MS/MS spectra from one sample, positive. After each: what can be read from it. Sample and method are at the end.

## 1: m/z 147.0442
[65.0395,9] C5H5+ loss of C4H2O2|[91.0546,100] C7H7+ loss of C2O2|[92.0590,10]|[105.0335,14] C7H5O+ loss of C2H2O|[118.0416,6]|[119.0502,46] C8H7O+ loss of CO|[121.0373,5]|[129.0446,8]|[147.0445,7] C9H7O2+ (precursor)
Result: Composition C9H7O2+; not identified further. Retention 115 s.

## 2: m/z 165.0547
[89.0378,5] C7H5+ loss of C2H4O3|[91.0551,87] C7H7+ loss of C2H2O3|[92.0578,6]|[95.0511,6]|[119.0495,100] C8H7O+ loss of CH2O2|[120.0533,7]|[147.0441,54] C9H7O2+ loss of H2O|[148.0450,5]
Result: Composition C9H9O3+; not identified further. Class: Cinnamic acids and derivatives. Retention 116 s.

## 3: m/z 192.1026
[106.0658,4] C7H8N+ loss of C4H6O2|[107.0497,5] C7H7O+ loss of C4H7NO|[107.0716,7]|[108.0813,15] C7H10N+ loss of C4H4O2|[122.0572,2]|[132.0807,2] C9H10N+ loss of C2H4O2|[134.0589,28]|[135.0438,7] C8H7O2+ loss of C3H7N|[149.0837,27] C9H11NO+•|[150.0920,51] C9H12NO+ loss of C2H2O|[151.0956,3]|[174.0875,4]|[181.0739,4]|[188.9229,2]|[192.1022,100] C11H14NO2+ (precursor)
Result: Composition C11H14NO2+; not identified further. Class: Pyridines and derivatives. Retention 166 s.

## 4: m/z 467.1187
[137.0231,100] C7H5O3+|[138.0271,10]|[139.0399,8] C7H7O3+|[151.0396,9] C8H7O3+|[153.0180,12] C7H5O4+|[165.0187,21] C8H5O4+|[177.0177,15] C9H5O4+|[177.0544,9] C10H9O3+|[179.0352,20] C9H7O4+|[191.0331,8]|[193.0494,15] C10H9O4+|[195.0286,60] C9H7O5+|[196.0330,7]|[205.0509,16]|[219.0285,39] C11H7O5+|[220.0300,5]|[231.0285,6] C12H7O5+|[249.0408,19] C12H9O6+|[250.0414,4]|[261.0367,19]|[279.0512,12] C13H11O7+ loss of C8H12O5|[297.0580,20]|[299.0571,7]|[300.0621,5]|[311.0516,7]|[329.0652,19] C17H13O7+ loss of C4H10O5|[383.0814,8]|[413.0895,4]
Result: Likely formula C21H22O12 ([M+H]+, ion C21H23O12+). Retention 175 s.

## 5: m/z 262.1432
[105.0333,7] C7H5O+ loss of C8H15NO2|[122.0970,13] C8H12N+ loss of C7H8O3|[123.0808,18] C8H11O+ loss of C7H9NO2|[140.1068,100] C8H14NO+ loss of C7H6O2|[141.1110,8]|[262.1435,50] C15H20NO3+ (precursor)
Result: Likely formula C15H19NO3 ([M+H]+, ion C15H20NO3+). Class: Benzene and substituted derivatives. Retention 190 s.
Ranked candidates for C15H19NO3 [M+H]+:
- CN1C2CC(O)CC1C(OC(=O)c1ccccc1)C2: 0.09
- CN1C2CC(OC(=O)c3ccccc3)CC1C(O)C2: 0.06
- Hydroxytropacocaine, CN1C2CCC1(O)CC(OC(=O)c1ccccc1)C2: 0.03
- none of these: 0.82

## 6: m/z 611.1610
[311.0556,27] C17H11O6+|[323.0549,27] C18H11O6+|[341.0655,95] C18H13O7+|[342.0691,17]|[353.0661,62] C19H13O7+|[365.0661,27]|[371.0763,65] C19H15O8+|[395.0770,93]|[396.0804,22]|[407.0769,36]|[419.0755,31]|[425.0876,62]|[437.0872,51]|[438.0913,15]|[443.0973,40] C22H19O10+ loss of C5H12O6|[455.0976,66]|[456.1018,15]|[473.1081,100] C23H21O11+ loss of C4H10O5|[474.1107,25]|[479.0971,16] C25H19O10+ loss of C2H12O6|[491.1161,27]|[497.1081,29] C25H21O11+ loss of C2H10O5|[515.1177,21] C25H23O12+ loss of C2H8O4|[527.1180,15] C26H23O12+ loss of CH8O4|[539.1182,23] C27H23O12+ loss of H8O4|[557.1305,31] C27H25O13+ loss of 3 H2O|[575.1413,26] C27H27O14+ loss of 2 H2O|[593.1503,15] C27H29O15+ loss of H2O
Result: Composition C27H31O16+; not identified further. Retention 192 s.

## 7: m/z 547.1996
[185.0435,5]|[207.0627,9] C9H12NaO4+|[223.0937,42] C10H16NaO4+|[224.1013,6]|[383.1317,49] C16H24NaO9+ loss of C6H12O5|[384.1366,8]|[385.1477,100] C16H26NaO9+ loss of C6H10O5|[386.1497,20]|[387.1532,5]|[545.1858,13]|[547.1998,50] C22H36NaO14+ (precursor)
Result: Likely formula C22H36O14 ([M+Na]+, ion C22H36NaO14+). Retention 206 s.

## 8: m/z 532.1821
[351.0871,18] C20H15O6+ loss of C6H15NO5|[363.0868,6]|[364.1180,7] C21H18NO5+ loss of C5H12O6|[381.0979,16] C21H17O7+ loss of C5H13NO4|[382.1283,11] C21H20NO6+ loss of C5H10O5|[394.1284,12] C22H20NO6+ loss of C4H10O5|[405.0967,7] C23H17O7+ loss of C3H13NO4|[411.1073,6] C22H19O8+ loss of C4H11NO3|[412.1391,45] C22H22NO7+ loss of C4H8O4|[413.1431,11]|[424.1369,5]|[435.1081,5] C24H19O8+ loss of C2H11NO3|[436.1393,17] C24H22NO7+ loss of C2H8O4|[437.1402,5]|[442.1497,19] C23H24NO8+ loss of C3H6O3|[443.1507,5]|[447.1084,9] C25H19O8+ loss of CH11NO3|[460.1384,5] C26H22NO7+ loss of H8O4|[465.1184,19] C25H21O9+ loss of CH9NO2|[466.1242,7]|[478.1510,14] C26H24NO8+ loss of 3 H2O|[483.1298,12] C25H23O10+ loss of CH7NO|[496.1609,54] C26H26NO9+ loss of 2 H2O|[497.1639,17]|[514.1711,100] C26H28NO10+ loss of H2O|[515.1744,31]|[516.1769,6]|[532.1816,50] C26H30NO11+ (precursor)
Result: Likely formula C26H29NO11 ([M+H]+, ion C26H30NO11+). Retention 223 s.

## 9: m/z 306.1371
[99.0819,4]|[122.0268,6] C3H8NO2S+ loss of C10H16O3|[139.1116,11] C9H15O+ loss of C4H9NO4S|[143.1069,9] C8H15O2+ loss of C5H9NO3S|[157.0684,100] C8H13OS+ loss of C5H11NO4|[158.0716,8]|[159.0666,4]|[167.1068,17] C10H15O2+ loss of C3H9NO3S|[185.1173,15] C10H17O3+ loss of C3H7NO2S|[217.0898,5] C10H17O3S+ loss of C3H7NO2
Result: Composition C13H24NO5S+; not identified further. Retention 233 s.

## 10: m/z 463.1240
[124.1116,8]|[151.0401,7] C8H7O3+|[157.0700,8]|[217.0876,9]|[287.0558,12] C15H11O6+ loss of C7H12O5|[289.2003,7]|[303.0492,64] C15H11O7+ loss of C7H12O4|[313.0726,62] C17H13O6+ loss of C5H10O5|[314.0777,12]|[325.0766,6] C11H17O11+ loss of C11H6|[327.0871,6] C18H15O6+ loss of C4H8O5|[328.0601,6]|[343.0817,100] C18H15O7+ loss of C4H8O4|[344.0804,19]|[353.1024,14] C20H17O6+ loss of C2H6O5|[354.1033,5]|[355.0764,6]|[367.0830,21] C20H15O7+ loss of C2H8O4|[368.0831,7]|[373.0909,9] C19H17O8+ loss of C3H6O3|[379.0797,9]|[385.0837,6]|[397.0938,10] C21H17O8+ loss of CH6O3|[409.0928,14] C22H17O8+ loss of 3 H2O|[427.1023,42] C22H19O9+ loss of 2 H2O|[428.1062,9]|[445.1161,17]|[463.1207,21] C22H23O11+ (precursor)
Result: Composition C22H23O11+; not identified further. Class: Flavonoids. Retention 233 s.

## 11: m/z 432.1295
[106.0295,12] C6H4NO+|[119.0470,9]|[120.0790,5]|[123.0452,8] C7H7O2+|[124.0400,16] C6H6NO2+|[147.0437,100] C9H7O2+|[148.0475,16]|[250.0755,5]|[268.0808,18]|[287.0548,4] C15H11O6+ loss of C6H11NO3|[303.0534,16]
Result: Likely formula C21H21NO9 ([M+H]+, ion C21H22NO9+). Retention 235 s.
Ranked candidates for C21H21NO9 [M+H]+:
- O=C(C=Cc1ccc(O)cc1)OC1OC(COC(=O)c2cccnc2)C(O)C(O)C1O (in silico): 0.15
- O=C(C=Cc1ccc(O)cc1)OCC1OC(OC(=O)c2cccnc2)C(O)C(O)C1O (in silico): 0.04
- none of these: 0.81

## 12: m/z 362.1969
[91.0544,21] C7H7+|[121.0287,36] C7H5O2+|[122.0970,100] C8H12N+|[123.1001,9]|[140.1074,26] C8H14NO+|[214.0508,5]|[224.1650,71] C13H22NO2+ loss of C7H6O3|[225.1673,9]|[278.1399,6] C15H20NO4+ loss of C5H8O|[362.1968,93] C20H28NO5+ (precursor)
Result: Likely formula C20H27NO5 ([M+H]+, ion C20H28NO5+). Class: Benzene and substituted derivatives. Retention 257 s.

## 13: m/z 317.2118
[93.0722,11]|[95.0864,11] C7H11+|[105.0350,31]|[105.0717,13]|[107.0845,15]|[119.0866,19] C9H11+ loss of C11H18O3|[121.0999,13]|[129.0670,7]|[131.0847,10]|[133.1013,18] C10H13+ loss of C10H16O3|[135.0800,12] C9H11O+ loss of C11H18O2|[135.1161,10] C10H15+ loss of C10H14O3|[143.0823,10]|[145.1018,17] C11H13+ loss of C9H16O3|[146.0729,6]|[147.1169,6] C11H15+ loss of C9H14O3|[149.0604,100] C9H9O2+ loss of C11H20O|[149.0989,6]|[150.0658,9]|[157.1020,9] C12H13+ loss of C8H16O3|[159.1170,19] C12H15+ loss of C8H14O3|[160.1233,6]|[161.0976,7]|[175.1093,6]|[187.1463,13]|[189.1639,11] C14H21+ loss of C6H8O3|[299.2021,13] C20H27O2+ loss of H2O|[302.0453,11]
Result: Composition C20H29O3+; not identified further. Retention 260 s.

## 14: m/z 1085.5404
[85.0294,11] C4H5O2+|[111.0444,11] C6H7O2+|[127.0393,8] C6H7O3+|[129.0548,52] C6H9O3+|[145.0499,18] C6H9O4+|[147.0654,100] C6H11O4+|[148.0685,7]|[153.0551,6] C8H9O3+|[163.0609,24] C6H11O5+|[177.0549,34]|[201.0746,5]|[215.1794,5] C16H23+|[237.0764,9] C12H13O5+|[239.0917,26] C12H15O5+|[255.0866,13] C12H15O6+|[257.1028,23] C12H17O6+|[271.2430,27] C20H31+|[272.2460,5]|[273.0979,33] C12H17O7+|[275.1130,28] C12H19O7+|[293.1240,87] C12H21O8+|[294.1283,10]|[305.1019,12]|[309.1185,58] C12H21O9+|[310.1228,9]|[325.1145,14] C12H21O10+|[417.3017,10] C26H41O4+|[471.1728,7] C18H31O14+
Result: Neutral formula C50H84O25 ([M+H]+); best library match Capsianoside ii, SMILES C=CC(C)(CCC=C(C)CCC=C(C)CCC=C(C)COC1OC(C)C(O)C(OC2OC(COC3OC(C)C(O)C(O)C3O)C(O)C(O)C2O)C1O)OC1OC(CO)C(O)C(O)C1OC1OC(CO)C(O)C(O)C1O. A positional isomer or stereoisomer could give the same spectrum. Compound class: Lipids and lipid-like molecules / Prenol lipids. Retention 299 s.

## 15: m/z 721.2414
[85.0296,36]|[105.0189,42] C3H5O4+|[109.0286,22] C6H5O2+|[111.0444,50] C6H7O2+|[127.0392,100] C6H7O3+|[129.0548,57] C6H9O3+|[145.0495,82] C6H9O4+|[147.0301,12]|[147.0653,58] C6H11O4+|[153.0559,19] C8H9O3+|[159.0293,13] C6H7O5+|[171.0657,16] C8H11O4+|[189.0397,30] C7H9O6+|[213.0399,35] C9H9O6+|[213.0756,13] C10H13O5+|[231.0502,68] C9H11O7+|[237.0764,28] C12H13O5+|[239.0910,42] C12H15O5+|[249.0616,51] C9H13O8+|[255.0865,25] C12H15O6+|[257.1022,21] C12H17O6+|[273.0963,12] C12H17O7+|[275.1133,30] C12H19O7+|[293.1237,39] C12H21O8+|[315.1081,14] C14H19O8+|[341.0881,19] C15H17O9+|[359.0971,23] C15H19O10+|[377.1079,12] C15H21O11+
Result: Likely formula C27H44O22 ([M+H]+, ion C27H45O22+). Class: Organooxygen compounds. Retention 301 s.

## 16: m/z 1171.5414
[85.0294,10] C4H5O2+|[105.0186,29] C3H5O4+|[111.0445,20] C6H7O2+|[127.0396,35] C6H7O3+|[129.0547,31] C6H9O3+|[145.0497,45] C6H9O4+|[147.0656,50] C6H11O4+|[189.0399,14] C7H9O6+|[213.0397,30] C9H9O6+|[231.0503,62] C9H11O7+|[237.0764,20] C12H13O5+|[239.0916,25] C12H15O5+|[249.0610,100] C9H13O8+|[255.0867,24] C12H15O6+|[257.1018,21] C12H17O6+|[271.2425,30] C20H31+|[273.0971,20] C12H17O7+|[275.1132,19] C12H19O7+|[293.1236,77] C12H21O8+|[309.1190,18] C12H21O9+|[315.1081,18] C14H19O8+|[341.0875,26] C15H17O9+|[359.0976,46] C15H19O10+|[377.1086,31] C15H21O11+|[393.1034,16] C15H21O12+|[395.1192,57] C15H23O12+|[411.1145,29] C15H23O13+|[417.3016,17] C26H41O4+
Result: Composition C53H87O28+; not identified further. Class: Prenol lipids. Retention 302 s.

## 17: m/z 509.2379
[243.0455,7]|[245.0630,14] C8H14NaO7+|[271.0428,7] C9H12NaO8+|[287.0393,19] C11H11O9+|[289.0533,100] C9H14NaO9+|[290.0572,10]|[465.2469,20] C23H38NaO8+ loss of CO2|[466.2469,7]|[509.2367,49] C24H38NaO10+ (precursor)
Result: Likely formula C24H38O10 ([M+Na]+, ion C24H38NaO10+). Retention 307 s.

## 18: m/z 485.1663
[145.0282,32] C9H5O2+|[149.0576,4]|[177.0550,100] C10H9O3+|[178.0585,13]
Result: Composition C22H29O12+; not identified further. Retention 313 s.

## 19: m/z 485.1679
[127.0388,8] C6H7O3+|[145.0276,29]|[145.0479,12]|[177.0552,100] C10H9O3+|[178.0581,10]
Result: Composition C22H29O12+; not identified further. Retention 315 s.

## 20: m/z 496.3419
[86.0972,5] C5H12N+|[104.1082,21] C5H14NO+|[124.9996,10] C2H6O4P+|[184.0739,100] C5H15NO4P+|[185.0765,6]|[313.2733,6] C19H37O3+ loss of C5H14NO4P|[478.3311,5] C24H49NO6P+ loss of H2O|[496.3387,13] C24H51NO7P+ (precursor)
Result: [M+H]+ of LPC 16:0, C24H50NO7P (rule-based lipid annotation). Retention 423 s.

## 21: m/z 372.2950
[81.0709,5] C6H9+|[87.0255,7] C4H7S+|[95.0865,6] C7H11+|[97.1011,4] C7H13+|[116.0529,5] C5H10NS+|[268.3005,100] C18H38N+ loss of C3H4O2S|[269.3036,15]|[280.2998,5] C19H38N+ loss of C2H4O2S|[283.2450,12] C18H35S+ loss of C3H7NO2|[309.2650,5]|[326.2894,56] C20H40NS+ loss of CH2O2|[327.2924,14]|[355.2690,12]|[372.2936,85] C21H42NO2S+ (precursor)
Result: Likely formula C21H41NO2S ([M+H]+, ion C21H42NO2S+). Retention 519 s.
Ranked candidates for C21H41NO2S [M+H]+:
- CCCCCCCCCCCCCCCCCC1NC(C(=O)O)CS1 (in silico): 0.22
- none of these: 0.78

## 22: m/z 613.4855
[95.0860,8] C7H11+|[107.0865,6] C8H11+|[109.1019,9] C8H13+|[119.0854,6] C9H11+|[121.1020,9] C9H13+|[123.1176,7] C9H15+|[133.1014,8] C10H13+|[135.1169,11] C10H15+|[145.1020,8] C11H13+|[147.1171,10] C11H15+|[149.1335,9] C11H17+|[159.1167,6] C12H15+|[161.1334,8] C12H17+|[163.1489,6] C12H19+|[173.1335,7] C13H17+|[187.1485,6] C14H19+|[259.2069,11] C18H27O+|[261.2220,22] C18H29O+|[262.2252,5]|[333.2440,8] C21H33O3+|[335.2596,42] C21H35O3+|[336.2633,10]|[337.2751,12] C21H37O3+|[521.4367,7] C36H57O2+ loss of C3H8O3|[539.4487,7] C36H59O3+ loss of C3H6O2|[595.4737,16] C39H63O4+ loss of H2O|[596.4784,8]|[613.4850,100] C39H65O5+ (precursor)
Result: Likely formula C39H64O5 ([M+H]+, ion C39H65O5+). Class: Glycerolipids. Retention 577 s.

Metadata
Source given for the study: food metagenome
Instrument: maXis
Preparation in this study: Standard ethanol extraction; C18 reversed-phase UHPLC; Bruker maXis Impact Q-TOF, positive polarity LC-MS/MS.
Method: C18 RP-UHPLC, positive mode LC-MS/MS, Bruker maXis Impact
Extract: ethanol
Material: mini orange bell pepper
Data set: GFOP - Food - Plate2 fruit vegetable
Keywords: Global FoodOmics, GFOP, Food, fruit, vegetable, microbiome
